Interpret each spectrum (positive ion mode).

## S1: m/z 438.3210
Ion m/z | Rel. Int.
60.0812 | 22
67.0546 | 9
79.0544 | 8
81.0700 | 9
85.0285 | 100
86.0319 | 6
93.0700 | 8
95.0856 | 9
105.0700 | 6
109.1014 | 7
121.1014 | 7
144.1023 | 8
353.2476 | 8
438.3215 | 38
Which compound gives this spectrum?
Lipid: CAR 18:3;O (C25H43NO5, [M+H]+). Retention time: 4.7 min.
Fragment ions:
- m/z 438.3215 precursor
- m/z 353.2476 C24H33O2+ loss of CH11NO3
- m/z 144.1023 C7H14NO2+
- m/z 121.1014 C9H13+
- m/z 109.1014 C8H13+
- m/z 105.0700 C8H9+
- m/z 95.0856 C7H11+
- m/z 93.0700 C7H9+
- m/z 85.0285 C4H5O2+
- m/z 81.0700 C6H9+
- m/z 79.0544 C6H7+
- m/z 67.0546 C5H7+
- m/z 60.0812 C3H10N+

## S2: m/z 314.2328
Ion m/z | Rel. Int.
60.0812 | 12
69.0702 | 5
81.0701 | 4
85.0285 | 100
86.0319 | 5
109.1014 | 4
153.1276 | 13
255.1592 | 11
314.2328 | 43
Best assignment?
CAR 10:1, C17H31NO4, [M+H]+; acylcarnitine by its class-specific fragments. Retention time: 3.6 min.
Fragment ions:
- m/z 314.2328 precursor
- m/z 255.1592 C14H23O4+ loss of C3H9N
- m/z 153.1276 C10H17O+
- m/z 109.1014 C8H13+
- m/z 85.0285 C4H5O2+
- m/z 81.0701 C6H9+
- m/z 69.0702 C5H9+
- m/z 60.0812 C3H10N+

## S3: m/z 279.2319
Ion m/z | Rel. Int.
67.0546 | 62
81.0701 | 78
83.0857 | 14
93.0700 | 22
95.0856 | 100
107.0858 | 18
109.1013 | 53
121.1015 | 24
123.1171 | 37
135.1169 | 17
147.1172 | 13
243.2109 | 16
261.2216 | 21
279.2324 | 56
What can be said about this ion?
The ion is C18H31O2+. Class: Fatty Acyls. May be an in-source fragment. Estimated probability 1.00. Retention time: 4.6 min.
Fragment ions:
- m/z 279.2324 precursor
- m/z 261.2216 C18H29O+ loss of H2O
- m/z 243.2109 C18H27+ loss of 2 H2O
- m/z 147.1172 C11H15+
- m/z 135.1169 C10H15+
- m/z 123.1171 C9H15+
- m/z 121.1015 C9H13+
- m/z 109.1013 C8H13+
- m/z 107.0858 C8H11+
- m/z 95.0856 C7H11+
- m/z 93.0700 C7H9+
- m/z 83.0857 C6H11+
- m/z 81.0701 C6H9+
- m/z 67.0546 C5H7+

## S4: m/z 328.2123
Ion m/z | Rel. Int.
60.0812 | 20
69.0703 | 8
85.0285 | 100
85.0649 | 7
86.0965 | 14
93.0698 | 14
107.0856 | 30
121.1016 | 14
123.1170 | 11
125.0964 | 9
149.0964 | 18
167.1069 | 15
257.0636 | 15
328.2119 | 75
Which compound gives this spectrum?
CAR 10:2;O, C17H29NO5, [M+H]+; acylcarnitine by its class-specific fragments. Retention time: 2.9 min.
Fragment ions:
- m/z 328.2119 precursor
- m/z 167.1069 C10H15O2+
- m/z 149.0964 C10H13O+
- m/z 125.0964 C8H13O+
- m/z 123.1170 C9H15+
- m/z 121.1016 C9H13+
- m/z 107.0856 C8H11+
- m/z 93.0698 C7H9+
- m/z 86.0965 C5H12N+
- m/z 85.0649 C5H9O+
- m/z 85.0285 C4H5O2+
- m/z 69.0703 C5H9+
- m/z 60.0812 C3H10N+

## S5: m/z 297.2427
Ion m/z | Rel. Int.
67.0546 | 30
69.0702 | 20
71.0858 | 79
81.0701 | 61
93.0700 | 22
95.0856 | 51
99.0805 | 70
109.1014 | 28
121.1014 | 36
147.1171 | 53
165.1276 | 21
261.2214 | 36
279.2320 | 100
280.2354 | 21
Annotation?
The ion is C18H33O3+. Estimated probability 1.00. Retention time: 4.9 min.
Fragment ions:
- m/z 279.2320 C18H31O2+ loss of H2O
- m/z 261.2214 C18H29O+ loss of 2 H2O
- m/z 165.1276 C11H17O+
- m/z 147.1171 C11H15+
- m/z 121.1014 C9H13+
- m/z 109.1014 C8H13+
- m/z 99.0805 C6H11O+
- m/z 95.0856 C7H11+
- m/z 93.0700 C7H9+
- m/z 81.0701 C6H9+
- m/z 71.0858 C5H11+
- m/z 69.0702 C5H9+
- m/z 67.0546 C5H7+

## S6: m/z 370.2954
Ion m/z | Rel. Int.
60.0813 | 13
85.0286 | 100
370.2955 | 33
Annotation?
acylcarnitine; CAR 14:1; C21H39NO4; [M+H]+. Retention time: 4.8 min.
Fragment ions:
- m/z 370.2955 precursor
- m/z 85.0286 C4H5O2+
- m/z 60.0813 C3H10N+

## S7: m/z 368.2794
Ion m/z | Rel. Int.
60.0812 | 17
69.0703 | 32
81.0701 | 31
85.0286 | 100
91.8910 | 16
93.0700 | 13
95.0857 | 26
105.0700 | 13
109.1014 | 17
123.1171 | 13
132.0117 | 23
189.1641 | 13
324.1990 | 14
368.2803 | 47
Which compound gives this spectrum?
The ion is C21H38NO4+. Class: Fatty Acyls. Estimated probability 1.00. Retention time: 4.3 min.
Fragment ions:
- m/z 368.2803 precursor
- m/z 189.1641 C14H21+
- m/z 123.1171 C9H15+
- m/z 109.1014 C8H13+
- m/z 105.0700 C8H9+
- m/z 95.0857 C7H11+
- m/z 93.0700 C7H9+
- m/z 85.0286 C4H5O2+
- m/z 81.0701 C6H9+
- m/z 69.0703 C5H9+
- m/z 60.0812 C3H10N+

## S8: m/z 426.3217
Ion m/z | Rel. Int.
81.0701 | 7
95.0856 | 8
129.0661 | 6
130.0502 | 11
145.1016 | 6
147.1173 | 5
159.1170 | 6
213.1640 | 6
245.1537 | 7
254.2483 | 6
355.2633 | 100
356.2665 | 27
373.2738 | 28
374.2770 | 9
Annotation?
C24H40O5, [M+NH4]+: cholic acid or an isomer (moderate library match). C12CC(O)CCC1(C)C1CC(O)C3(C)C(C(C)CCC(=O)O)CCC3C1C(O)C2. Retention time: 4.6 min.
Fragment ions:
- m/z 373.2738 C24H37O3+ loss of 2 H2O + NH3
- m/z 355.2633 C24H35O2+ loss of H9NO3
- m/z 213.1640 C16H21+
- m/z 159.1170 C12H15+
- m/z 147.1173 C11H15+
- m/z 145.1016 C11H13+
- m/z 95.0856 C7H11+
- m/z 81.0701 C6H9+

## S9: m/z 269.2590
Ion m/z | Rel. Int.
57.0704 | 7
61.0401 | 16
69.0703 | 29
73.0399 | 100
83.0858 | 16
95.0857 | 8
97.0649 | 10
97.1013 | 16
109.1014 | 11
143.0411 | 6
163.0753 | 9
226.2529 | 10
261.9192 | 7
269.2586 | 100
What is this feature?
Ion C16H33N2O+, likely [M+H]+ of C16H32N2O; structure open. Estimated probability 0.79. Retention time: 4.6 min.
Fragment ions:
- m/z 269.2586 precursor
- m/z 226.2529 C15H32N+ loss of HNCO
- m/z 109.1014 C8H13+
- m/z 97.1013 C7H13+
- m/z 97.0649 C6H9O+
- m/z 95.0857 C7H11+
- m/z 83.0858 C6H11+
- m/z 73.0399 C2H5N2O+
- m/z 69.0703 C5H9+
- m/z 57.0704 C4H9+

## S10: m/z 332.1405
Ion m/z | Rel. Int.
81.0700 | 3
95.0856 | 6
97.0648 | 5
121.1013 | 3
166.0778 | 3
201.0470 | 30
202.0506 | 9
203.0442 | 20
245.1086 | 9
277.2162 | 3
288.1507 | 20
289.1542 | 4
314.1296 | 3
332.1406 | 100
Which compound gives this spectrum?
Ion C17H19FN3O3+, likely [M+H]+ of C17H18FN3O3; structure open. Class: Quinolines and derivatives. Estimated probability 0.95. Retention time: 3.7 min.
Fragment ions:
- m/z 332.1406 precursor
- m/z 314.1296 C17H17FN3O2+ loss of H2O
- m/z 288.1507 C16H19FN3O+ loss of CO2
- m/z 201.0470 C11H6FN2O+
- m/z 166.0778 C8H9FN3+
- m/z 121.1013 C9H13+
- m/z 97.0648 C6H9O+
- m/z 95.0856 C7H11+
- m/z 81.0700 C6H9+

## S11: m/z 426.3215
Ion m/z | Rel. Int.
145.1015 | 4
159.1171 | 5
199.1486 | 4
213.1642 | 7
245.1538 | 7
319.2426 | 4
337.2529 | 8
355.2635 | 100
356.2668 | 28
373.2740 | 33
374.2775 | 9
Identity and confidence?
[M+NH4]+, C24H40O5, CC(CCC(=O)O)C1CCC2C3C(O)CC4CC(O)CCC4(C)C3CC(O)C12C, cholic acid [level 2]. Retention time: 4.5 min.
Fragment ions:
- m/z 373.2740 C24H37O3+ loss of 2 H2O + NH3
- m/z 355.2635 C24H35O2+ loss of H9NO3
- m/z 337.2529 C24H33O+ loss of H11NO4
- m/z 213.1642 C16H21+
- m/z 199.1486 C15H19+
- m/z 159.1171 C12H15+
- m/z 145.1015 C11H13+

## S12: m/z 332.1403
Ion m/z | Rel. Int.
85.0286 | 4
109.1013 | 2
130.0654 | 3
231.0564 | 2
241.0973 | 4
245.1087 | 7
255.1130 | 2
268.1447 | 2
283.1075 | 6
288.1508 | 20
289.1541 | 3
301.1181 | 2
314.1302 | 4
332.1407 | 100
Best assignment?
Ion C17H19FN3O3+, likely [M+H]+ of C17H18FN3O3; structure open. Estimated probability 1.00. Retention time: 3.3 min.
Fragment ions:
- m/z 332.1407 precursor
- m/z 314.1302 C17H17FN3O2+ loss of H2O
- m/z 288.1508 C16H19FN3O+ loss of CO2
- m/z 283.1075 C16H15N2O3+ loss of CH4FN
- m/z 268.1447 C16H18N3O+ loss of CHFO2
- m/z 255.1130 C15H15N2O2+ loss of C2H4FNO
- m/z 241.0973 C14H13N2O2+ loss of C3H6FNO
- m/z 231.0564 C12H8FN2O2+
- m/z 130.0654 C9H8N+
- m/z 109.1013 C8H13+
- m/z 85.0286 C4H5O2+

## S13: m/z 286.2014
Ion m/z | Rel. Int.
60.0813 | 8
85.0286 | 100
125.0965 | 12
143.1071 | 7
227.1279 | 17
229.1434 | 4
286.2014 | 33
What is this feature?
The ion is C15H28NO4+. Estimated probability 1.00. Retention time: 3.3 min.
Fragment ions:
- m/z 286.2014 precursor
- m/z 229.1434 C12H21O4+ loss of C3H7N
- m/z 227.1279 C12H19O4+ loss of C3H9N
- m/z 143.1071 C8H15O2+
- m/z 125.0965 C8H13O+
- m/z 85.0286 C4H5O2+
- m/z 60.0813 C3H10N+

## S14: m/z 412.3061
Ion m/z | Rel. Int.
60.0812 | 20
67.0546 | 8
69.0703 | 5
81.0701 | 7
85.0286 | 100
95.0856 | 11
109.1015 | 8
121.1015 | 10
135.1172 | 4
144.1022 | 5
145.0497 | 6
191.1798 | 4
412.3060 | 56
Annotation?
CAR 16:2;O, C23H41NO5, [M+H]+; acylcarnitine by its class-specific fragments. Retention time: 4.4 min.
Fragment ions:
- m/z 412.3060 precursor
- m/z 191.1798 C14H23+
- m/z 145.0497 C6H9O4+
- m/z 144.1022 C7H14NO2+
- m/z 135.1172 C10H15+
- m/z 121.1015 C9H13+
- m/z 109.1015 C8H13+
- m/z 95.0856 C7H11+
- m/z 85.0286 C4H5O2+
- m/z 81.0701 C6H9+
- m/z 69.0703 C5H9+
- m/z 67.0546 C5H7+
- m/z 60.0812 C3H10N+

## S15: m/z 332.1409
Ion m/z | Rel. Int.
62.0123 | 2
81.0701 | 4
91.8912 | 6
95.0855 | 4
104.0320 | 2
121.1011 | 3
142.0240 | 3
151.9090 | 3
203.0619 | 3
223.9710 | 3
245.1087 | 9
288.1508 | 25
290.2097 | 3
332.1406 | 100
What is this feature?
Ion C17H19FN3O3+, likely [M+H]+ of C17H18FN3O3; structure open. Class: Quinolines and derivatives. Estimated probability 0.98. Retention time: 4.4 min.
Fragment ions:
- m/z 332.1406 precursor
- m/z 288.1508 C16H19FN3O+ loss of CO2
- m/z 203.0619 C11H8FN2O+
- m/z 142.0240 C4H4N3O3+
- m/z 121.1011 C9H13+
- m/z 95.0855 C7H11+
- m/z 81.0701 C6H9+

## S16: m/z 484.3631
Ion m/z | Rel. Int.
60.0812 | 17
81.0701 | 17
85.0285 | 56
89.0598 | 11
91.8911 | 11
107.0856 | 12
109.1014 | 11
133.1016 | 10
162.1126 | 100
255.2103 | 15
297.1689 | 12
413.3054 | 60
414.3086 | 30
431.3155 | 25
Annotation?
Lipid: CAR 20:2;O2 (C27H49NO6, [M+H]+). Retention time: 4.5 min.
Fragment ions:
- m/z 431.3155 C27H43O4+ loss of 2 H2O + NH3
- m/z 413.3054 C27H41O3+ loss of H9NO3
- m/z 255.2103 C19H27+
- m/z 162.1126 C7H16NO3+
- m/z 133.1016 C10H13+
- m/z 109.1014 C8H13+
- m/z 107.0856 C8H11+
- m/z 85.0285 C4H5O2+
- m/z 81.0701 C6H9+
- m/z 60.0812 C3H10N+

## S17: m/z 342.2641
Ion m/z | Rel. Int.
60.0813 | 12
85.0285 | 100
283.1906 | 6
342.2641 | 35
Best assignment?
Fragments are those of a acylcarnitine. Mass fits CAR 12:1, C19H35NO4, as [M+H]+. Retention time: 4.4 min.
Fragment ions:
- m/z 342.2641 precursor
- m/z 283.1906 C16H27O4+ loss of C3H9N
- m/z 85.0285 C4H5O2+
- m/z 60.0813 C3H10N+

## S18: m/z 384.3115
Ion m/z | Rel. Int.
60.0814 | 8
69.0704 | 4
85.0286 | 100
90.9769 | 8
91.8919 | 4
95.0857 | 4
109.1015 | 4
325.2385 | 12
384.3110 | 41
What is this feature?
Fragments are those of a acylcarnitine. Mass fits CAR 15:1, C22H41NO4, as [M+H]+. Retention time: 4.8 min.
Fragment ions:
- m/z 384.3110 precursor
- m/z 325.2385 C19H33O4+ loss of C3H9N
- m/z 109.1015 C8H13+
- m/z 95.0857 C7H11+
- m/z 85.0286 C4H5O2+
- m/z 69.0704 C5H9+
- m/z 60.0814 C3H10N+

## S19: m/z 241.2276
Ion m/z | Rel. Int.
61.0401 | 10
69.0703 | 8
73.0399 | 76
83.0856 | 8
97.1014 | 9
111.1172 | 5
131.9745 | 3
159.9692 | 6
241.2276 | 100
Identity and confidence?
Ion C14H29N2O+, likely [M+H]+ of C14H28N2O; structure open. Estimated probability 0.88. Retention time: 4.2 min.
Fragment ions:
- m/z 241.2276 precursor
- m/z 111.1172 C8H15+
- m/z 97.1014 C7H13+
- m/z 83.0856 C6H11+
- m/z 73.0399 C2H5N2O+
- m/z 69.0703 C5H9+
Chance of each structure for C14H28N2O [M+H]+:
- 4-undecylimidazolidin-2-one, CCCCCCCCCCCC1CNC(=O)N1 0.08
- 5,5-dipentyl-1,3-diazinan-2-one, CCCCCC1(CCCCC)CNC(=O)NC1 0.07
- 4,5,6-tri(propan-2-yl)-1,3-diazepan-2-one, CC(C)C1CNC(=O)NC(C(C)C)C1C(C)C 0.04
- CCCCCC1(CCCCC)CCNC(=O)N1 (in silico) 0.03
- something else 0.78

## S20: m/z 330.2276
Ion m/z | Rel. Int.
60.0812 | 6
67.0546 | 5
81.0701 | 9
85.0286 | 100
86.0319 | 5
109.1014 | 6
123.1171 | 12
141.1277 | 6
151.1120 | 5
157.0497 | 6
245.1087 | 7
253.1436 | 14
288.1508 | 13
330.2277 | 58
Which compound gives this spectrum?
CAR 10:1;O, C17H31NO5, [M+H]+; acylcarnitine by its class-specific fragments. Retention time: 3.1 min.
Fragment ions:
- m/z 330.2277 precursor
- m/z 253.1436 C14H21O4+ loss of C3H11NO
- m/z 157.0497 C7H9O4+
- m/z 151.1120 C10H15O+
- m/z 141.1277 C9H17O+
- m/z 123.1171 C9H15+
- m/z 109.1014 C8H13+
- m/z 85.0286 C4H5O2+
- m/z 81.0701 C6H9+
- m/z 67.0546 C5H7+
- m/z 60.0812 C3H10N+

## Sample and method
Organism: Homo sapiens
Acquired on: Q Exactive
Study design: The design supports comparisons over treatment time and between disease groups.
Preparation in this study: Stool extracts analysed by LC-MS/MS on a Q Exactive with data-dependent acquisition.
Sample: material: feces; clinical group: Crohn's disease; time: week 14
Dataset: Untargeted Metabolomics Samples UCSD
Tags: untargeted metabolomics, LCMS
